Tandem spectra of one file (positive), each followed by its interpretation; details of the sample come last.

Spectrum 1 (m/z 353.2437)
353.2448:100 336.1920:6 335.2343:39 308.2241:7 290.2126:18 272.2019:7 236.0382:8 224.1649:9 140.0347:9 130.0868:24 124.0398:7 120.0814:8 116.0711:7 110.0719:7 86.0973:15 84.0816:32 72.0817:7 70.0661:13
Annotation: C19H33N2O4+ fits the precursor and fragments; [M+H]+ of C19H32N2O4. Structure not assigned. tR 10.4 min.
Peak assignments: 353.2448 C19H33N2O4+ (precursor); 335.2343 C19H31N2O3+ loss of H2O; 308.2241 C18H30NO3+ loss of CH3NO; 290.2126 C18H28NO2+ loss of CH5NO2; 272.2019 C18H26NO+ loss of CH7NO3; 224.1649 C13H22NO2+; 140.0347 C6H6NO3+; 130.0868 C6H12NO2+; 124.0398 C6H6NO2+; 120.0814 C8H10N+; 116.0711 C5H10NO2+; 86.0973 C5H12N+; 84.0816 C5H10N+; 72.0817 C4H10N+; 70.0661 C4H8N+

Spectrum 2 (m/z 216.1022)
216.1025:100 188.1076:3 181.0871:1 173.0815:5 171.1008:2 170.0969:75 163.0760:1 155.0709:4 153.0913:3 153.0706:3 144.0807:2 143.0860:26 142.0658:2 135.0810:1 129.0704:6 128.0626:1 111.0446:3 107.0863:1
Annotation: Ion C13H14NO2+, likely [M+H]+ of C13H13NO2; structure open. tR 10.5 min.
Peak assignments: 216.1025 C13H14NO2+ (precursor); 188.1076 C12H14NO+ loss of CO; 170.0969 C12H12N+ loss of CH2O2; 143.0860 C11H11+ loss of C2H3NO2; 129.0704 C10H9+ loss of C3H5NO2; 111.0446 C6H7O2+

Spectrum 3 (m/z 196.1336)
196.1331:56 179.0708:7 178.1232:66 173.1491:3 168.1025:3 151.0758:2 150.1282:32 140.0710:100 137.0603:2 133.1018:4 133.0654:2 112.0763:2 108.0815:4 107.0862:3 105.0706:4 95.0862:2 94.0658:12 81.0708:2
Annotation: Ion formula C11H18NO2+; adduct and structure open. May be an in-source fragment. tR 10.5 min.
Peak assignments: 196.1331 C11H18NO2+ (precursor); 178.1232 C11H16NO+ loss of H2O; 150.1282 C10H16N+ loss of CH2O2; 140.0710 C7H10NO2+ loss of C4H8; 133.1018 C10H13+ loss of CH5NO2; 108.0815 C7H10N+ loss of C4H8O2; 94.0658 C6H8N+

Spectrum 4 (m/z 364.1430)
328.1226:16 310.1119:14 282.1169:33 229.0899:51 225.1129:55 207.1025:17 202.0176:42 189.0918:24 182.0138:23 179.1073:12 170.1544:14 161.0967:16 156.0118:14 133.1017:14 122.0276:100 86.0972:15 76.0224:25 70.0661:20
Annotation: Ion C15H26NO7S+, likely [M+H]+ of C15H25NO7S; structure open. tR 10.5 min.
Peak assignments: 328.1226 C15H22NO5S+ loss of 2 H2O; 310.1119 C15H20NO4S+ loss of 3 H2O; 282.1169 C14H20NO3S+ loss of CH6O4; 229.0899 C11H17O3S+; 225.1129 C12H17O4+; 207.1025 C12H15O3+; 202.0176 C7H8NO4S+; 189.0918 C12H13O2+; 182.0138 C4H8NO5S+; 179.1073 C11H15O2+; 170.1544 C10H20NO+; 161.0967 C11H13O+; 156.0118 C6H6NO2S+; 133.1017 C10H13+; 122.0276 C3H8NO2S+; 86.0972 C5H12N+; 76.0224 C2H6NS+; 70.0661 C4H8N+

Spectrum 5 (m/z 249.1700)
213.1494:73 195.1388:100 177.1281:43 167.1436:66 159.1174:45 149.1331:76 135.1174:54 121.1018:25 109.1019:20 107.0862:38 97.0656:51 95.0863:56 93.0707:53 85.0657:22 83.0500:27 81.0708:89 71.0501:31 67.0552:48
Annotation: Ion C12H25O5+, likely [M+H]+ of C12H24O5; structure open. tR 10.6 min.
Peak assignments: 213.1494 C12H21O3+ loss of 2 H2O; 195.1388 C12H19O2+ loss of 3 H2O; 177.1281 C12H17O+ loss of H8O4; 167.1436 C11H19O+ loss of CH6O4; 159.1174 C12H15+ loss of H10O5; 149.1331 C11H17+; 135.1174 C10H15+; 121.1018 C9H13+; 109.1019 C8H13+; 107.0862 C8H11+; 97.0656 C6H9O+; 95.0863 C7H11+; 93.0707 C7H9+; 85.0657 C5H9O+; 83.0500 C5H7O+; 81.0708 C6H9+; 71.0501 C4H7O+; 67.0552 C5H7+
Possible structures for C12H24O5 [M+H]+ (probability): O=C(O)CCCCCCCCC(O)C(O)CO (in silico), p=0.09; O=C(O)CCCCCCCC(O)C(O)CCO (in silico), p=0.03; not listed, p=0.88

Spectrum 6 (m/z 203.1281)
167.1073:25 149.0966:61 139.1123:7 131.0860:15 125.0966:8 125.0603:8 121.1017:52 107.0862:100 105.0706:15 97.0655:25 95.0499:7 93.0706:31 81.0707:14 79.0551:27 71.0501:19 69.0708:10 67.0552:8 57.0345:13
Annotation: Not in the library, but it fragments like 10-Hydroxydecanoic acid (O=C(O)CCCCCCCCCO) offset by +13.9793 = +O -H2. 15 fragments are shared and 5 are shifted. Ion C10H19O4+, neutral C10H18O4. The formula is firmer than the structure. tR 10.6 min.
Peak assignments: 167.1073 C10H15O2+ loss of 2 H2O; 149.0966 C10H13O+ loss of 3 H2O; 125.0966 C8H13O+ loss of C2H6O3; 125.0603 C7H9O2+ loss of C3H10O2; 107.0862 C8H11+ loss of C2H8O4; 97.0655 C6H9O+; 95.0499 C6H7O+; 93.0706 C7H9+; 81.0707 C6H9+; 79.0551 C6H7+; 71.0501 C4H7O+; 69.0708 C5H9+; 67.0552 C5H7+; 57.0345 C3H5O+

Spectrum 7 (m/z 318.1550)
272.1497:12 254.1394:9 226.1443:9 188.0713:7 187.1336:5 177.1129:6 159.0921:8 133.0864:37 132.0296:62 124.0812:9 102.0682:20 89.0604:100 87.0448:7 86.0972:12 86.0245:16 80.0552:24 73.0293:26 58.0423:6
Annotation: Ion C14H24NO7+, likely [M+H]+ of C14H23NO7; structure open. tR 10.8 min.
Peak assignments: 272.1497 C13H22NO5+ loss of CH2O2; 254.1394 C13H20NO4+ loss of CH2O2 + H2O; 226.1443 C12H20NO3+ loss of C2H4O4; 188.0713 C11H10NO2+; 187.1336 C10H19O3+; 177.1129 C8H17O4+; 133.0864 C6H13O3+; 132.0296 C4H6NO4+; 89.0604 C4H9O2+; 87.0448 C4H7O2+; 86.0972 C5H12N+; 86.0245 C3H4NO2+; 73.0293 C3H5O2+

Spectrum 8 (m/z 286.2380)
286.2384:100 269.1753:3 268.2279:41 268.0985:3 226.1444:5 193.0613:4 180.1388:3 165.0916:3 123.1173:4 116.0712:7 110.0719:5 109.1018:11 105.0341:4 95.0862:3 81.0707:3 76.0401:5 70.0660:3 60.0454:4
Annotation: Ion formula C16H32NO3+; adduct and structure open. tR 10.8 min.
Peak assignments: 286.2384 C16H32NO3+ (precursor); 268.2279 C16H30NO2+ loss of H2O; 123.1173 C9H15+; 116.0712 C5H10NO2+; 109.1018 C8H13+; 105.0341 C7H5O+; 95.0862 C7H11+; 81.0707 C6H9+; 76.0401 C2H6NO2+; 70.0660 C4H8N+; 60.0454 C2H6NO+

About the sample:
Source: Mus musculus
MS platform: Q-Exactive
Study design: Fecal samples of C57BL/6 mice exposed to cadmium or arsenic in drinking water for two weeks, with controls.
Material: feces
Medium: drinking water
Time: 2 weeks exposure
Strain: C57BL/6
Method: nanoLC Q-Exactive positive DDA
Data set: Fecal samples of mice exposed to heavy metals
